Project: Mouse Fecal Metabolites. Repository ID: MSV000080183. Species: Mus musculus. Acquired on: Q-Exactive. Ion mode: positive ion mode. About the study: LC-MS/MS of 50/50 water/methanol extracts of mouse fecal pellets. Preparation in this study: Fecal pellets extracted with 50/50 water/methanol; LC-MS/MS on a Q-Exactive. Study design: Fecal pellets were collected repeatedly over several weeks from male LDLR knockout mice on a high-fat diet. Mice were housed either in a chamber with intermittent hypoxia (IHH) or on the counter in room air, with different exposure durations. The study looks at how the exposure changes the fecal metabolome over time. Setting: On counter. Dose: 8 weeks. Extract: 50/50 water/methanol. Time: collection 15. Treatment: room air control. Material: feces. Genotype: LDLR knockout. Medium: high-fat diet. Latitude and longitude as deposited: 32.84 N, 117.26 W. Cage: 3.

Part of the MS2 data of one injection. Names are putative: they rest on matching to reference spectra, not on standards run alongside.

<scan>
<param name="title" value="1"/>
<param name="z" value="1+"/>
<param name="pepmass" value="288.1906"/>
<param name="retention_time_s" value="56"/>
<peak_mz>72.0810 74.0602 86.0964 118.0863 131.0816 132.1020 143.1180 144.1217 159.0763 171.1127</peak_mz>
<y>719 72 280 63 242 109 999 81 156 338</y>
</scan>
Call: Likely formula C13H25N3O4 ([M+H]+, ion C13H26N3O4+). Estimated probability 1.00.
Candidates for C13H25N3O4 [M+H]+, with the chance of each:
- Ala-Val-Val, CC(N)C(=O)NC(C(=O)NC(C(=O)O)C(C)C)C(C)C, p=35%
- Val-Ala-Val, CC(NC(=O)C(N)C(C)C)C(=O)NC(C(=O)O)C(C)C, p=4%
- none of these, p=61%
Peaks:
- 171.1127: C8H15N2O2+
- 159.0763: C6H11N2O3+
- 143.1180: C7H15N2O+
- 132.1020: C6H14NO2+
- 131.0816: C5H11N2O2+
- 118.0863: C5H12NO2+
- 86.0964: C5H12N+
- 74.0602: C3H8NO+
- 72.0810: C4H10N+

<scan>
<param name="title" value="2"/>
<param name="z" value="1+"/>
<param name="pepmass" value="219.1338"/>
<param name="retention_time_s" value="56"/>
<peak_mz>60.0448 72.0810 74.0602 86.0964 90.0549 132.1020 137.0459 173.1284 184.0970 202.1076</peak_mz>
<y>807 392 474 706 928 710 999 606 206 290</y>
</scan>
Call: Ion formula C9H19N2O4+; adduct and structure open. Class: Carboxylic acids and derivatives. Estimated probability 1.00.
Peaks:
- 202.1076: C9H16NO4+ loss of NH3
- 184.0970: C9H14NO3+ loss of H2O + NH3
- 173.1284: C8H17N2O2+ loss of CH2O2
- 132.1020: C6H14NO2+ loss of C3H5NO2
- 90.0549: C3H8NO2+
- 86.0964: C5H12N+
- 74.0602: C3H8NO+
- 72.0810: C4H10N+
- 60.0448: C2H6NO+

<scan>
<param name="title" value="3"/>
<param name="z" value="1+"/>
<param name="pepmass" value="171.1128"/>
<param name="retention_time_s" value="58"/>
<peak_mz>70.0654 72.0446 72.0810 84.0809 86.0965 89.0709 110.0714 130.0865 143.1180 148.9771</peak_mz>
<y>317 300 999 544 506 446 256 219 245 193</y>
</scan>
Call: Ion formula C8H15N2O2+; adduct and structure open. Estimated probability 1.00.
Candidates, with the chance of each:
- Gly-Ile, CCC(C)C(NC(=O)CN)C(=O)O as [M+H-H2O]+, p=12%
- 3-(2-methylpropyl)piperazine-2,5-dione, CC(C)CC1NC(=O)CNC1=O as [M+H]+, p=8%
- 2-methyl-5-propan-2-yl-2,5-dihydropyrazine-3,6-diol, CC1N=C(O)C(C(C)C)N=C1O as [M+H]+, p=4%
- CCC(C)C1NC(=O)CNC1=O as [M+H]+, p=4%
- none of these, p=72%
Peaks:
- 143.1180: C7H15N2O+ loss of CO
- 130.0865: C6H12NO2+ loss of C2H3N
- 89.0709: C3H9N2O+ loss of C5H6O
- 86.0965: C5H12N+ loss of C3H3NO2
- 84.0809: C5H10N+ loss of C3H5NO2
- 72.0810: C4H10N+ loss of C4H5NO2
- 72.0446: C3H6NO+ loss of C5H9NO
- 70.0654: C4H8N+

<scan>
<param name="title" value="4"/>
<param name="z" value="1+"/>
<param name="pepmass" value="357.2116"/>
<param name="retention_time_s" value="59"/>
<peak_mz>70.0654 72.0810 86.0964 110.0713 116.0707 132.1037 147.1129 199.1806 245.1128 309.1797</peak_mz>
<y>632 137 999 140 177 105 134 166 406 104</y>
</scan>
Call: Likely formula C16H28N4O5 ([M+H]+, ion C16H29N4O5+). Estimated probability 0.97.
Peaks:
- 245.1128: C10H17N2O5+
- 199.1806: C11H23N2O+
- 147.1129: C6H15N2O2+
- 116.0707: C5H10NO2+
- 110.0713: C5H8N3+
- 86.0964: C5H12N+
- 72.0810: C4H10N+
- 70.0654: C4H8N+

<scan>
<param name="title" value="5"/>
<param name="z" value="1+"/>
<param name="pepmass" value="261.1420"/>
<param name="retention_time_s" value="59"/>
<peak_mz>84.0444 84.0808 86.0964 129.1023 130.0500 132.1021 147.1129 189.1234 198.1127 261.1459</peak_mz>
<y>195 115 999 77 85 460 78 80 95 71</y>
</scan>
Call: Level 3: C11H20N2O5 | [M+H]+ | gamma-Glutamylleucine or isomer | CC(C)CC(NC(=O)CCC(N)C(=O)O)C(=O)O Ambiguous: Leu-Glu (CC(C)CC(N)C(=O)NC(CCC(=O)O)C(=O)O) fits too. Belongs to Organic acids and derivatives > Carboxylic acids and derivatives.
Peaks:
- 261.1459: precursor
- 198.1127: C10H16NO3+ loss of CH5NO2
- 132.1021: C6H14NO2+
- 130.0500: C5H8NO3+
- 86.0964: C5H12N+
- 84.0444: C4H6NO+

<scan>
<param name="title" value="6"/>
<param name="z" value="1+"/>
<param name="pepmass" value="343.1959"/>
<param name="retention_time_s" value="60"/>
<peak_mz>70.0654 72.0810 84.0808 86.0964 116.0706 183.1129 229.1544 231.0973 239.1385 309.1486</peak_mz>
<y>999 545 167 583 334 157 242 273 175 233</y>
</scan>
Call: Likely formula C15H26N4O5 ([M+H]+, ion C15H27N4O5+). Estimated probability 0.96.
Peaks:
- 239.1385: C12H19N2O3+
- 231.0973: C9H15N2O5+
- 229.1544: C11H21N2O3+
- 183.1129: C9H15N2O2+
- 116.0706: C5H10NO2+
- 86.0964: C5H12N+
- 84.0808: C5H10N+
- 72.0810: C4H10N+
- 70.0654: C4H8N+

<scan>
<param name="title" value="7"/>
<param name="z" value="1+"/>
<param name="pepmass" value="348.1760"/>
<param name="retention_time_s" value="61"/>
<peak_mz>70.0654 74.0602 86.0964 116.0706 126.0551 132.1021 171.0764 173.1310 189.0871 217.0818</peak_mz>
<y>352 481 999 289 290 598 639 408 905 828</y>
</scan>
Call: Likely formula C14H25N3O7 ([M+H]+, ion C14H26N3O7+). Estimated probability 0.99.
Peaks:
- 217.0818: C8H13N2O5+
- 189.0871: C7H13N2O4+
- 173.1310: C13H17+
- 171.0764: C7H11N2O3+
- 132.1021: C6H14NO2+
- 126.0551: C6H8NO2+
- 116.0706: C5H10NO2+
- 86.0964: C5H12N+
- 74.0602: C3H8NO+
- 70.0654: C4H8N+

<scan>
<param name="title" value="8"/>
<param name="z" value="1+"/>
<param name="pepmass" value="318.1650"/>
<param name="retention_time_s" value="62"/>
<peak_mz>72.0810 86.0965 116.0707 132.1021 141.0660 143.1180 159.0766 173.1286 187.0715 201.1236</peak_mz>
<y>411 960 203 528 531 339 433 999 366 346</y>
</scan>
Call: Likely formula C13H23N3O6 ([M+H]+, ion C13H24N3O6+). Estimated probability 0.99.
Peaks:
- 201.1236: C9H17N2O3+
- 187.0715: C7H11N2O4+
- 173.1286: C8H17N2O2+
- 159.0766: C6H11N2O3+
- 143.1180: C7H15N2O+
- 141.0660: C6H9N2O2+
- 132.1021: C6H14NO2+
- 116.0707: C5H10NO2+
- 86.0965: C5H12N+
- 72.0810: C4H10N+

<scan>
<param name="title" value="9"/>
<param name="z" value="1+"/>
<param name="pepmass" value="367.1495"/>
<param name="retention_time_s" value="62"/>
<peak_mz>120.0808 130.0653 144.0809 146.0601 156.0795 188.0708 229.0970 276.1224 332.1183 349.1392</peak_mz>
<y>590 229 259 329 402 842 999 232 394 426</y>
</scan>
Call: Likely formula C17H22N2O7 ([M+H]+, ion C17H23N2O7+). Estimated probability 0.99.
Candidates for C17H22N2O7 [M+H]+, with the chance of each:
- 1-beta-D-Glucopyranosyl-L-tryptophan, NC(Cc1cn(C2OC(CO)C(O)C(O)C2O)c2ccccc12)C(=O)O, p=9%
- Tryptophan 2-C-mannoside, NC(Cc1c(C2OC(CO)C(O)C(O)C2O)[nH]c2ccccc12)C(=O)O, p=6%
- none of these, p=85%
Peaks:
- 349.1392: C17H21N2O6+ loss of H2O
- 276.1224: C15H18NO4+ loss of C2H5NO3
- 229.0970: C13H13N2O2+
- 188.0708: C11H10NO2+
- 156.0795: C11H10N+
- 146.0601: C9H8NO+
- 144.0809: C10H10N+
- 130.0653: C9H8N+
- 120.0808: C8H10N+

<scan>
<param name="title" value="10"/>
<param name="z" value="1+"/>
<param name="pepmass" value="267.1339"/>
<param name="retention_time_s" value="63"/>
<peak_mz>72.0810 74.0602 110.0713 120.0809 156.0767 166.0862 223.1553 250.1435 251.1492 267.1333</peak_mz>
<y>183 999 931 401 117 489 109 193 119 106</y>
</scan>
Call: Level 3: C13H18N2O4 | [M+H]+ | H-Thr-Phe-OH or isomer | O=C(NC(Cc1ccccc1)C(=O)O)C(N)C(C)O.
Peaks:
- 267.1333: precursor
- 166.0862: C9H12NO2+
- 120.0809: C8H10N+
- 74.0602: C3H8NO+
- 72.0810: C4H10N+

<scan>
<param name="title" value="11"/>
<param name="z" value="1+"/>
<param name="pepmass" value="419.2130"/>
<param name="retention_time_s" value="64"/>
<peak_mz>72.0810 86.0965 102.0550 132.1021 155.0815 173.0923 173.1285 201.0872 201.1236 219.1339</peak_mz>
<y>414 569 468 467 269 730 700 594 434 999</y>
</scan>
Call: Likely formula C17H30N4O8 ([M+H]+, ion C17H31N4O8+). Class: Polypeptides. Estimated probability 0.96.
Peaks:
- 219.1339: C9H19N2O4+
- 201.1236: C9H17N2O3+
- 201.0872: C8H13N2O4+
- 173.1285: C8H17N2O2+
- 173.0923: C7H13N2O3+
- 155.0815: C7H11N2O2+
- 132.1021: C6H14NO2+
- 102.0550: C4H8NO2+
- 86.0965: C5H12N+
- 72.0810: C4H10N+

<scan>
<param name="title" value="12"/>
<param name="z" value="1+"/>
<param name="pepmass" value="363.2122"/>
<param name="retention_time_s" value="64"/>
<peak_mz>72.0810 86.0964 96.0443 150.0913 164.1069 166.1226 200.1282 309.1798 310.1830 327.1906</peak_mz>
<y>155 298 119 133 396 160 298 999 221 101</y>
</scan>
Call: Likely formula C16H30N2O7 ([M+H]+, ion C16H31N2O7+). Estimated probability 0.98.
Peaks:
- 327.1906: C16H27N2O5+ loss of 2 H2O
- 309.1798: C16H25N2O4+ loss of 3 H2O
- 200.1282: C10H18NO3+
- 166.1226: C10H16NO+
- 164.1069: C10H14NO+
- 150.0913: C9H12NO+
- 96.0443: C5H6NO+
- 86.0964: C5H12N+
- 72.0810: C4H10N+

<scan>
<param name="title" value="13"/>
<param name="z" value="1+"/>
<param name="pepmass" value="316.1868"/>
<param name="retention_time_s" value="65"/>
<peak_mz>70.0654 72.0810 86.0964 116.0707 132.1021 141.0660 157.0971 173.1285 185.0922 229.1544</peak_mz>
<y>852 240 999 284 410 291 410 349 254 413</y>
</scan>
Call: Likely formula C14H25N3O5 ([M+H]+, ion C14H26N3O5+). Estimated probability 1.00.
Candidates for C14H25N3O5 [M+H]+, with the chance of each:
- Ser-Pro-Leu, CC(C)CC(NC(=O)C1CCCN1C(=O)C(N)CO)C(=O)O, p=12%
- Ser-Pro-Ile, CCC(C)C(NC(=O)C1CCCN1C(=O)C(N)CO)C(=O)O, p=6%
- none of these, p=82%
Peaks:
- 229.1544: C11H21N2O3+ loss of C3H5NO2
- 185.0922: C8H13N2O3+
- 173.1285: C8H17N2O2+
- 157.0971: C7H13N2O2+
- 141.0660: C6H9N2O2+
- 132.1021: C6H14NO2+
- 116.0707: C5H10NO2+
- 86.0964: C5H12N+
- 72.0810: C4H10N+
- 70.0654: C4H8N+

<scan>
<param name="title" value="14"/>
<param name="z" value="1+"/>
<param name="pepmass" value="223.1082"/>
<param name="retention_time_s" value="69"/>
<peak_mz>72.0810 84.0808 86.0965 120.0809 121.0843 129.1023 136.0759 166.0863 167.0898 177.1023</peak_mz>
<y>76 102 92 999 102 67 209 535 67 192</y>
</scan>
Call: Formula C11H14N2O3, ion [M+H]+. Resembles Glycyl-L-phenylalanine (NCC(=O)NC(Cc1ccccc1)C(=O)O) but not peak for peak; possibly an isomer.
Peaks:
- 177.1023: C10H13N2O+ loss of CH2O2
- 166.0863: C9H12NO2+ loss of C2H3NO
- 120.0809: C8H10N+
- 86.0965: C5H12N+
- 84.0808: C5H10N+
- 72.0810: C4H10N+

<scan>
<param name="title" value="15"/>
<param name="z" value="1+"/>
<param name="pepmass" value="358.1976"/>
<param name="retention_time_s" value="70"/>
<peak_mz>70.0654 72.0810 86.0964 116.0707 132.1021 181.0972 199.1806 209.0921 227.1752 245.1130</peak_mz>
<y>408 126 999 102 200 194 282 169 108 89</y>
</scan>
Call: Likely formula C16H27N3O6 ([M+H]+, ion C16H28N3O6+). Estimated probability 0.99.
Candidates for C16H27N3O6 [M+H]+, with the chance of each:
- Pro-Glu-Ile, CCC(C)C(NC(=O)C(CCC(=O)O)NC(=O)C1CCCN1)C(=O)O, p=12%
- Glu-Ile-Pro, CCC(C)C(NC(=O)C(N)CCC(=O)O)C(=O)N1CCCC1C(=O)O, p=3%
- none of these, p=85%
Peaks:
- 245.1130: C10H17N2O5+
- 227.1752: C12H23N2O2+
- 209.0921: C10H13N2O3+
- 199.1806: C11H23N2O+
- 181.0972: C9H13N2O2+
- 132.1021: C6H14NO2+
- 116.0707: C5H10NO2+
- 86.0964: C5H12N+
- 72.0810: C4H10N+
- 70.0654: C4H8N+

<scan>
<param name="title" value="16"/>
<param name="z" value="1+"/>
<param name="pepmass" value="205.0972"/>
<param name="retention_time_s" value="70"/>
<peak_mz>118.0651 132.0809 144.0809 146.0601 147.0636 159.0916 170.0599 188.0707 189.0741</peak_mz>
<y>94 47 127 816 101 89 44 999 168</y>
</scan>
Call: [M+H]+, C11H12N2O2, NC(Cc1c[nH]c2ccccc12)C(=O)O, Tryptophan [level 2] Could also be O=C(O)CNCc1c[nH]c2ccccc12.
Peaks:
- 188.0707: C11H10NO2+ loss of NH3
- 170.0599: C11H8NO+ loss of H2O + NH3
- 159.0916: C10H11N2+ loss of CH2O2
- 146.0601: C9H8NO+ loss of C2H5NO
- 144.0809: C10H10N+ loss of CH3NO2
- 132.0809: C9H10N+ loss of C2H3NO2
- 118.0651: C8H8N+ loss of C3H5NO2

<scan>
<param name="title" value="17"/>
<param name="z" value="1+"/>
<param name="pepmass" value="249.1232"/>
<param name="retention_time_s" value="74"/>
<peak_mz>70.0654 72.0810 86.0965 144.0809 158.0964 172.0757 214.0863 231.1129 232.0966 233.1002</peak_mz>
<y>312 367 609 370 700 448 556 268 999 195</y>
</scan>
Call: Ion formula C13H17N2O3+; adduct and structure open. Estimated probability 0.94.
Candidates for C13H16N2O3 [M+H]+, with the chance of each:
- 2-amino-3-[2-(2-hydroxyethyl)-1H-indol-3-yl]propanoic acid, NC(Cc1c(CCO)[nH]c2ccccc12)C(=O)O, p=20%
- none of these, p=80%
Peaks:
- 232.0966: C13H14NO3+ loss of NH3
- 231.1129: C13H15N2O2+ loss of H2O
- 214.0863: C13H12NO2+ loss of H2O + NH3
- 172.0757: C11H10NO+ loss of C2H7NO2
- 158.0964: C11H12N+ loss of C2H5NO3
- 144.0809: C10H10N+
- 86.0965: C5H12N+
- 72.0810: C4H10N+
- 70.0654: C4H8N+

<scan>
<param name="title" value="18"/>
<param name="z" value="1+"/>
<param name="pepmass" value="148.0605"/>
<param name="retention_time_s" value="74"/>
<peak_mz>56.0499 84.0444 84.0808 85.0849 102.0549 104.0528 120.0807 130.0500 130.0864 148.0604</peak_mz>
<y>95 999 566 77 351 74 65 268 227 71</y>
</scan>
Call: [M+H]+ of C5H9NO4. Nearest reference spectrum glutamic acid, NC(CCC(=O)O)C(=O)O; the fit is partial, so an isomer is as likely. Compound class: Organic acids and derivatives / Carboxylic acids and derivatives.
Peaks:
- 148.0604: precursor
- 130.0500: C5H8NO3+ loss of H2O
- 102.0549: C4H8NO2+ loss of CH2O2
- 84.0444: C4H6NO+ loss of CH2O2 + H2O
- 56.0499: C3H6N+ loss of C2H4O4

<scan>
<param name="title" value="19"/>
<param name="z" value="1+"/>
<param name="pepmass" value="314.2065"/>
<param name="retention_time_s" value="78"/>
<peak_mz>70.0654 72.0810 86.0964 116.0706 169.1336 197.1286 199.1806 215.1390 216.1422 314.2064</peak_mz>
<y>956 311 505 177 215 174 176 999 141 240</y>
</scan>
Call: Likely formula C15H27N3O4 ([M+H]+, ion C15H28N3O4+). Estimated probability 0.97.
Peaks:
- 314.2064: precursor
- 215.1390: C10H19N2O3+ loss of C5H9NO
- 199.1806: C11H23N2O+
- 197.1286: C10H17N2O2+
- 169.1336: C9H17N2O+
- 116.0706: C5H10NO2+
- 86.0964: C5H12N+
- 72.0810: C4H10N+
- 70.0654: C4H8N+

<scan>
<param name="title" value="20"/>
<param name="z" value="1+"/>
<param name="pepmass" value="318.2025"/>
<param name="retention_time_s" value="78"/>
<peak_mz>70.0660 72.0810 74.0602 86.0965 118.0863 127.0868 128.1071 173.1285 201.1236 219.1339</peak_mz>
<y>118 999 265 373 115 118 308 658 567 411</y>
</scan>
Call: Likely formula C14H27N3O5 ([M+H]+, ion C14H28N3O5+). Estimated probability 1.00.
Candidates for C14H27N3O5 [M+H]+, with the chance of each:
- Val-Thr-Val, CC(C)C(N)C(=O)NC(C(=O)NC(C(=O)O)C(C)C)C(C)O, p=26%
- none of these, p=74%
Peaks:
- 219.1339: C9H19N2O4+ loss of C5H9NO
- 201.1236: C9H17N2O3+
- 173.1285: C8H17N2O2+
- 128.1071: C7H14NO+
- 127.0868: C6H11N2O+
- 118.0863: C5H12NO2+
- 86.0965: C5H12N+
- 74.0602: C3H8NO+
- 72.0810: C4H10N+
- 70.0660: C4H8N+
